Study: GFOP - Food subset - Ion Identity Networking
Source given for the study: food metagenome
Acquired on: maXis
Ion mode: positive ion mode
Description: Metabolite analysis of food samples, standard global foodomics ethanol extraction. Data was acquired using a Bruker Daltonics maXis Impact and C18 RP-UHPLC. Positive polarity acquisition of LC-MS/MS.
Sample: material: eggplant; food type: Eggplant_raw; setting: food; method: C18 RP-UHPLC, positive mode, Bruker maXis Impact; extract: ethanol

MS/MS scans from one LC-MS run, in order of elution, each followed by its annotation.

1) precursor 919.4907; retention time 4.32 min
strong (>30%): 271.205 [C19H27O+] 289.215 [C19H29O2+] 613.322 [C31H49O12+] 757.438 [C39H65O14+] 919.491 [precursor]
medium (5-30%): 115.075 [C6H11O2+] 127.038 [C6H7O3+] 145.049 [C6H9O4+] 163.059 [C6H11O5+] 167.106 [C10H15O2+] 253.194 [C19H25+] 272.208 290.218 415.321 [C27H43O3+] 433.332 [C27H45O4+] 451.269 [C25H39O7+] 614.326 758.440
Annotation: The ion is C45H75O19+. Class: Steroids and steroid derivatives.

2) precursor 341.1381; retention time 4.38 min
strong (>30%): 137.059 [C8H9O2+] 251.106 [C17H15O2+ (loss of C3H6O3)]
medium (5-30%): 161.059 [C10H9O2+] 175.075 [C11H11O2+] 187.076 [C12H11O2+] 191.085 [C15H11+] 199.075 [C13H11O2+] 203.084 [C16H11+] 219.079 [C16H11O+] 220.086 231.080 [C17H11O+] 247.075 [C17H11O2+ (loss of C3H10O3)] 248.082 259.074 [C18H11O2+ (loss of C2H10O3)] 263.106 [C18H15O2+ (loss of C2H6O3)] 277.087 [C18H13O3+ (loss of C2H8O2)] 279.100 [C18H15O3+ (loss of C2H6O2)] 291.101 [C19H15O3+ (loss of CH6O2)]
Annotation: The ion is C20H21O5+.

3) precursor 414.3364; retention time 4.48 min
strong (>30%): 414.336 [precursor]
medium (5-30%): 157.101 [C12H13+] 253.194 [C19H25+] 271.205 [C19H27O+] 396.325 [C27H42NO+ (loss of H2O)] 397.328
weak (<5%): 114.091 [C6H12NO+] 121.100 [C9H13+] 126.127 [C8H16N+] 133.100 [C10H13+] 145.101 [C11H13+] 147.116 [C11H15+] 159.116 [C12H15+] 175.111 [C12H15O+] 197.131 [C15H17+] 211.148 [C16H19+] 254.198 272.208
Annotation: Neutral formula C27H43NO2 ([M+H]+); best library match Solasodine, SMILES C12(C)CCC3C(CC=C4CC(O)CCC43C)C1CC1OC3(CCC(C)CN3)C(C)C12. (Lipids and lipid-like molecules > Steroids and steroid derivatives)

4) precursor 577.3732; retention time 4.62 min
strong (>30%): 271.205 [C19H27O+] 273.221 [C19H29O+]
medium (5-30%): 115.076 [C6H11O2+] 147.117 [C11H15+] 159.117 [C12H15+] 161.132 [C12H17+] 167.107 [C10H15O2+] 253.195 [C19H25+] 255.210 [C19H27+] 272.208 274.223 415.322 [C27H43O3+] 417.337 [C27H45O3+] 418.339 577.373 [precursor]
weak (<5%): 145.049 [C6H9O4+] 254.197 416.325
Annotation: The ion is C33H53O8+.

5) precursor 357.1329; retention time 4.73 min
strong (>30%): 137.059 [C8H9O2+] 161.059 [C10H9O2+] 165.054 [C9H9O3+] 219.080 [C16H11O+] 247.074 [C17H11O2+] 261.091 [C18H13O2+ (loss of C2H8O4)] 263.068 [C17H11O3+ (loss of C3H10O3)] 264.077 275.070 [C18H11O3+ (loss of C2H10O3)] 277.085 [C18H13O3+ (loss of C2H8O3)] 279.100 [C18H15O3+ (loss of C2H6O3)] 289.086 [C19H13O3+ (loss of CH8O3)] 307.096 [C19H15O4+ (loss of CH6O2)]
medium (5-30%): 235.074 [C16H11O2+] 236.080 249.089 [C17H13O2+] 274.062 278.091
Annotation: The ion is C20H21O6+.

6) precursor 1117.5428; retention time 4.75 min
strong (>30%): 129.054 [C6H9O3+] 233.065 [C9H13O7+] 253.194 [C19H25+] 271.205 [C19H27O+] 415.320 [C27H43O3+] 955.491 [C48H75O19+] 1117.544 [precursor]
medium (5-30%): 111.044 [C6H7O2+] 115.075 [C6H11O2+] 147.065 [C6H11O4+] 167.106 [C10H15O2+] 215.054 [C9H11O6+] 234.068 254.198 361.112 [C15H21O10+] 397.309 [C27H41O2+] 416.324 956.495
Annotation: Likely formula C54H84O24 ([M+H]+, ion C54H85O24+). Class: Steroids and steroid derivatives.

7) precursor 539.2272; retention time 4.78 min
strong (>30%): 137.059 [C8H9O2+]
medium (5-30%): 138.062 259.094 [C15H15O4+] 261.110 [C15H17O4+] 317.116 [C21H17O3+] 367.154 [C22H23O5+] 368.157 379.154 [C23H23O5+] 397.166 [C23H25O6+]
weak (<5%): 335.127 [C21H19O4+] 349.143 [C22H21O4+]
Annotation: Likely formula C30H34O9 ([M+H]+, ion C30H35O9+).
Structure candidates for C30H34O9 [M+H]+, most likely first: COc1cc(CC(CO)c2cc(CC3COC(=O)C3Cc3ccc(O)c(OC)c3)cc(OC)c2O)ccc1O (in silico): 0.06; Spathulatol, COc1cc(C2Oc3c(OC)cc4c(c3C2CO)C(c2ccc(O)c(OC)c2)C(CO)C(CO)C4)ccc1O: 0.05; other: 0.89

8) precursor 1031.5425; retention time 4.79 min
strong (>30%): 129.054 [C6H9O3+] 147.065 [C6H11O4+] 167.106 [C10H15O2+] 253.194 [C19H25+] 271.204 [C19H27O+] 293.122 [C12H21O8+] 397.310 [C27H41O2+] 415.321 [C27H43O3+] 727.391 869.489 [C45H73O16+] 870.493 871.504 1031.542 [precursor]
medium (5-30%): 85.030 [C4H5O2+] 254.198 255.209 [C19H27+] 725.376 872.508
Annotation: The ion is C51H83O21+. Class: Steroids and steroid derivatives.

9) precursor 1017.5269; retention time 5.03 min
strong (>30%): 129.054 [C6H9O3+] 147.064 [C6H11O4+] 225.076 [C11H13O5+] 255.209 [C19H27+] 273.222 [C19H29O+] 279.107 [C11H19O8+] 293.122 [C12H21O8+] 431.316 [C27H43O4+] 859.432 [C42H67O18+]
medium (5-30%): 111.044 [C6H7O2+] 133.049 [C5H9O4+] 239.088 [C12H15O5+] 243.084 [C11H15O6+] 256.212 257.098 [C19H13O+] 309.116 [C12H21O9+] 413.304 [C27H41O3+] 860.435
Annotation: The ion is C50H81O21+.

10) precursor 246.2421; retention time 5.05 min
strong (>30%): 246.242 [precursor]
medium (5-30%): 88.077 106.086 202.213 228.233 [C14H30NO+ (loss of H2O)]
weak (<5%): 102.087 184.202
Annotation: The ion is C14H32NO2+. Class: Fatty Acyls.

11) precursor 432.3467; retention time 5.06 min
strong (>30%): 432.347 [precursor]
medium (5-30%): 161.132 [C12H17+] 253.195 255.210 [C19H27+] 271.205 [C19H27O+] 273.221 [C19H29O+] 289.214 [C19H29O2+] 414.335 [C27H44NO2+ (loss of H2O)]
weak (<5%): 114.093 [C6H12NO+] 126.127 [C8H16N+] 147.117 [C11H15+] 159.119 162.136 201.165 [C15H21+] 256.213 274.224 290.220 415.341
Annotation: Likely formula C27H45NO3 ([M+H]+, ion C27H46NO3+). Class: Steroids and steroid derivatives.
Structure candidates for C27H45NO3 [M+H]+, most likely first: CC1CCC2(NC1)OC1CC3C4CCC5CC(O)CCC5(C)C4(O)CCC3(C)C1C2C: 0.20; CC1CCC2(NC1)OC1CC3C4C(O)CC5CC(O)CCC5(C)C4CCC3(C)C1C2C: 0.10; 15beta-Hydroxy-sola-dulcidin, CC1CCC2(NC1)OC1C(O)C3C4CCC5CC(O)CCC5(C)C4CCC3(C)C1C2C: 0.09; CC1CNC2(CC1O)OC1CC3C4CCC5CC(O)CCC5(C)C4CCC3(C)C1C2C: 0.06; CC1CCC2(NC1)OC1CC3C4CCC5CC(O)CC(O)C5(C)C4CCC3(C)C1C2C (in silico): 0.03; other: 0.52

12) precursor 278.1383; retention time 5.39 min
strong (>30%): 189.054 [C11H9O3+ (loss of C4H11NO)]
medium (5-30%): 131.050 [C9H7O+] 132.050 159.041 243.102 [C15H15O3+ (loss of H2O + NH3)]
weak (<5%): 190.058
Annotation: Likely formula C15H16O4 ([M+NH4]+, ion C15H20NO4+). Class: Coumarins and derivatives.
Structure candidates for C15H16O4 [M+NH4]+, most likely first: Isomeranzin, COc1ccc2ccc(=O)oc2c1CC(=O)C(C)C: 0.29; Meranzin, COc1ccc2ccc(=O)oc2c1CC1OC1(C)C: 0.07; other: 0.64

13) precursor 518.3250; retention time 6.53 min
strong (>30%): 184.073
medium (5-30%): 104.107 [C5H14NO+] 124.999 [C2H6O4P+] 185.077 518.323 [precursor]
weak (<5%): 500.315 [C26H47NO6P+ (loss of H2O)]
Annotation: [M+H]+ of LPC 18:3, C26H48NO7P (rule-based lipid annotation).

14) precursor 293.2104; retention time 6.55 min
strong (>30%): 105.070 [C8H9+] 107.086 [C8H11+] 131.086 [C10H11+] 133.102 [C10H13+] 145.100 [C11H13+] 275.200 [C18H27O2+ (loss of H2O)]
medium (5-30%): 81.070 [C6H9+] 93.071 [C7H9+] 95.049 [C6H7O+] 95.085 [C7H11+] 109.102 [C8H13+] 119.085 [C9H11+] 121.101 [C9H13+] 147.116 [C11H15+] 151.111 [C10H15O+] 159.116 [C12H15+] 163.111 [C11H15O+] 173.132 [C13H17+]
Annotation: Likely formula C18H28O3 ([M+H]+, ion C18H29O3+).
Structure candidates for C18H28O3 [M+H]+, most likely first: 10-OPDA, CCC=CCC1C=CC(=O)C1CCCCCCCC(=O)O: 0.11; 8-[3-oxo-2-[(E)-pent-2-enyl]cyclopenten-1-yl]octanoic acid, CCC=CCC1=C(CCCCCCCC(=O)O)CCC1=O: 0.11; other: 0.78

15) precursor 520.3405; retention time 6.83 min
strong (>30%): 184.073 [C5H15NO4P+]
medium (5-30%): 104.107 [C5H14NO+] 124.999 [C2H6O4P+] 185.076 520.340 [precursor]
weak (<5%): 502.330 [C26H49NO6P+ (loss of H2O)]
Annotation: Fragments are those of a lysophosphatidylcholine. Mass fits LPC 18:2, C26H50NO7P, as [M+H]+. Double-bond position and branching are not determined.

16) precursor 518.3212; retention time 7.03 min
strong (>30%): 104.107 [C5H14NO+] 459.248 [C21H41NaO7P+ (loss of C3H9N)]
medium (5-30%): 146.981 [C2H5NaO4P+] 184.073 313.273 [C19H37O3+] 460.253 478.327 518.322 [precursor]
weak (<5%): 86.098 [C5H12N+] 461.253
Annotation: C24H50NO7P, [M+Na]+: LPC 16:0 or an isomer (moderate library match). Class: lysophosphatidylcholine.

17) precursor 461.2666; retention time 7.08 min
strong (>30%): 335.257 [C21H35O3+]
medium (5-30%): 81.071 [C6H9+] 93.070 [C7H9+] 95.086 [C7H11+] 98.984 [H4O4P+] 107.085 [C8H11+] 109.102 [C8H13+] 121.102 [C9H13+] 127.015 [C2H8O4P+] 135.115 [C10H15+] 145.102 [C11H13+] 149.132 [C11H17+] 155.009 [C3H8O5P+] 201.053 261.221 [C18H29O+] 336.261
weak (<5%): 133.101 [C10H13+] 147.118 [C11H15+]
Annotation: Likely formula C23H41O7P ([M+H]+, ion C23H42O7P+). Class: Glycerophospholipids.
Structure candidates for C23H41O7P [M+H]+, most likely first: CCC=CCC=CCC=CCCCCCCCC(=O)OCC(O)COP(=O)(O)OCC: 0.44; CCC=CCC=CCC=CCCCCCCCC(=O)OC(CO)COP(=O)(O)OCC (in silico): 0.04; other: 0.52

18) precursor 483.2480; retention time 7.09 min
strong (>30%): 148.998 [C2H7NaO4P+] 335.259 483.251 [precursor]
medium (5-30%): 107.086 [C8H11+] 135.117 [C10H15+] 163.150 167.011 223.029 313.271 [C19H37O3+] 314.277 335.189 336.265 357.243
Annotation: Likely formula C23H41O7P ([M+Na]+, ion C23H41NaO7P+). Class: Glycerophospholipids.
Structure candidates for C23H41O7P [M+Na]+, most likely first: CCC=CCC=CCC=CCCCCCCCC(=O)OCC(O)COP(=O)(O)OCC: 0.43; CCC=CCC=CCC=CCCCCCCCC(=O)OC(CO)COP(=O)(O)OCC (in silico): 0.03; other: 0.54

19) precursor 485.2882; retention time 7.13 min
strong (>30%): 313.274 [C19H37O3+]
medium (5-30%): 98.984 149.000 155.010 [C3H8O5P+] 173.020 [C3H10O6P+] 314.278 483.246
Annotation: Lipid LPG 16:0 (C22H45O9P, [M+H]+), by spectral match. Compound class: lysophosphatidylglycerol.

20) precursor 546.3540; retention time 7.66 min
strong (>30%): 104.108 [C5H14NO+] 487.281 [C23H45NaO7P+ (loss of C3H9N)]
medium (5-30%): 86.097 [C5H12N+] 146.983 184.072 341.305 [C21H41O3+] 488.281 546.354 [precursor]
weak (<5%): 342.310 506.365 543.346
Annotation: C26H54NO7P, [M+Na]+: LPC 18:0 or an isomer (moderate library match). Branching and the place of the chain on the backbone are not determined. (lysophosphatidylcholine)

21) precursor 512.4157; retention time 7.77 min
strong (>30%): 89.060 [C4H9O2+] 133.087 [C6H13O3+] 177.112 [C8H17O4+] 327.200 [C14H31O8+]
medium (5-30%): 178.117 283.177 [C12H27O7+] 328.208
Annotation: Likely formula C26H54O8 ([M+NH4]+, ion C26H58NO8+). Class: Organooxygen compounds.
Structure candidates for C26H54O8 [M+NH4]+, most likely first: Dodecylheptaglycol, CCCCCCCCCCCCOCCOCCOCCOCCOCCOCCOCCO: 0.38; CCCCCCCCCCC(C)OCCOCCOCCOCCOCCOCCOCCO (in silico): 0.04; CCCCCCCC(CCCC)OCCOCCOCCOCCOCCOCCOCCO: 0.04; other: 0.54

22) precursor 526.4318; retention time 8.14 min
strong (>30%): 89.060 133.087 177.111 327.201 [C14H31O8+]
medium (5-30%): 134.089 184.073 195.125 221.141 239.150 [C10H23O6+] 283.177 [C12H27O7+] 328.205
weak (<5%): 87.045 [C4H7O2+]
Annotation: Likely formula C27H56O8 ([M+NH4]+, ion C27H60NO8+). Class: Organooxygen compounds.
Structure candidates for C27H56O8 [M+NH4]+, most likely first: CCCCCCCCCCCCCOCCOCCOCCOCCOCCOCCOCCO: 0.19; CCCCCCCCCCCC(C)OCCOCCOCCOCCOCCOCCOCCO (in silico): 0.10; other: 0.71

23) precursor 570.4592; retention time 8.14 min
strong (>30%): 89.060 [C4H9O2+] 133.086 [C6H13O3+] 177.111 [C8H17O4+] 371.227 [C16H35O9+]
medium (5-30%): 221.134 [C17H17+] 327.202 [C14H31O8+] 337.199 372.238
Annotation: Likely formula C29H60O9 ([M+NH4]+, ion C29H64NO9+). Class: Organooxygen compounds.
Structure candidates for C29H60O9 [M+NH4]+, most likely first: CCCCCCCCCCCC(C)OCCOCCOCCOCCOCCOCCOCCOCCO: 0.26; CCCCCCCCCCCCCOCCOCCOCCOCCOCCOCCOCCOCCO: 0.14; CCCCCCCCCCC(CC)OCCOCCOCCOCCOCCOCCOCCOCCO (in silico): 0.04; CCCCCCC(CCCCCC)OCCOCCOCCOCCOCCOCCOCCOCCO (in silico): 0.03; other: 0.53

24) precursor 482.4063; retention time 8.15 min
strong (>30%): 89.061 133.085 177.112 283.177 [C12H27O7+]
medium (5-30%): 134.090 239.150 [C10H23O6+] 319.187 337.203
Annotation: Likely formula C25H52O7 ([M+NH4]+, ion C25H56NO7+). Class: Organooxygen compounds.
Structure candidates for C25H52O7 [M+NH4]+, most likely first: CCCCCCCCCCCCCOCCOCCOCCOCCOCCOCCO: 0.50; other: 0.50

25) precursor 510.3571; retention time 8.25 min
strong (>30%): 369.338 [C23H45O3+] 370.338
medium (5-30%): 338.346 339.349
Annotation: The ion is C25H53NO7P+. Class: Glycerophospholipids.

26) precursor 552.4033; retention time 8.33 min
strong (>30%): 184.073 [C5H15NO4P+] 552.403 [precursor]
medium (5-30%): 104.107 [C5H14NO+] 125.000 [C2H6O4P+] 534.396 [C28H57NO6P+ (loss of H2O)]
weak (<5%): 185.075 369.337 [C23H45O3+]
Annotation: Fragments are those of a lysophosphatidylcholine. Mass fits LPC 20:0, C28H58NO7P, as [M+H]+. The spectrum gives chain length, not branching or attachment site.

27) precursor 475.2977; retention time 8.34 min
strong (>30%): 251.047 307.108 [C16H20O4P+] 363.172 [C20H28O4P+]
medium (5-30%): 252.046 308.112 309.114 364.175 419.234 [C24H36O4P+ (loss of C4H8)]
weak (<5%): 147.118 [C11H15+]
Annotation: Likely formula C28H43O4P ([M+H]+, ion C28H44O4P+). Class: Organic phosphoric acids and derivatives.
Structure candidates for C28H43O4P [M+H]+, most likely first: bis(2,4-ditert-butylphenyl) hydrogen phosphate, CC(C)(C)c1ccc(OP(=O)(O)Oc2ccc(C(C)(C)C)cc2C(C)(C)C)c(C(C)(C)C)c1: 0.30; bis(2,6-ditert-butylphenyl) hydrogen phosphate, CC(C)(C)c1cccc(C(C)(C)C)c1OP(=O)(O)Oc1c(C(C)(C)C)cccc1C(C)(C)C: 0.07; CC(C)(C)CC(C)(C)c1ccc(OP(=O)(O)Oc2ccc(C(C)(C)CC(C)(C)C)cc2)cc1: 0.04; bis(3,5-ditert-butylphenyl) hydrogen phosphate, CC(C)(C)c1cc(OP(=O)(O)Oc2cc(C(C)(C)C)cc(C(C)(C)C)c2)cc(C(C)(C)C)c1: 0.03; other: 0.56

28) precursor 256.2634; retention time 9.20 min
strong (>30%): 238.254 [C16H32N+ (loss of H2O)] 256.264 [precursor]
medium (5-30%): 70.068 83.086 [C6H11+] 84.082 [C5H10N+] 97.098 210.221 [C14H28N+ (loss of C2H6O)]
Annotation: Likely formula C16H33NO ([M+H]+, ion C16H34NO+).

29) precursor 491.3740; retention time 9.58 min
strong (>30%): 177.054 [C10H9O3+]
medium (5-30%): 145.028 [C9H5O2+] 178.058
Annotation: The ion is C30H51O5+. Class: Cinnamic acids and derivatives.
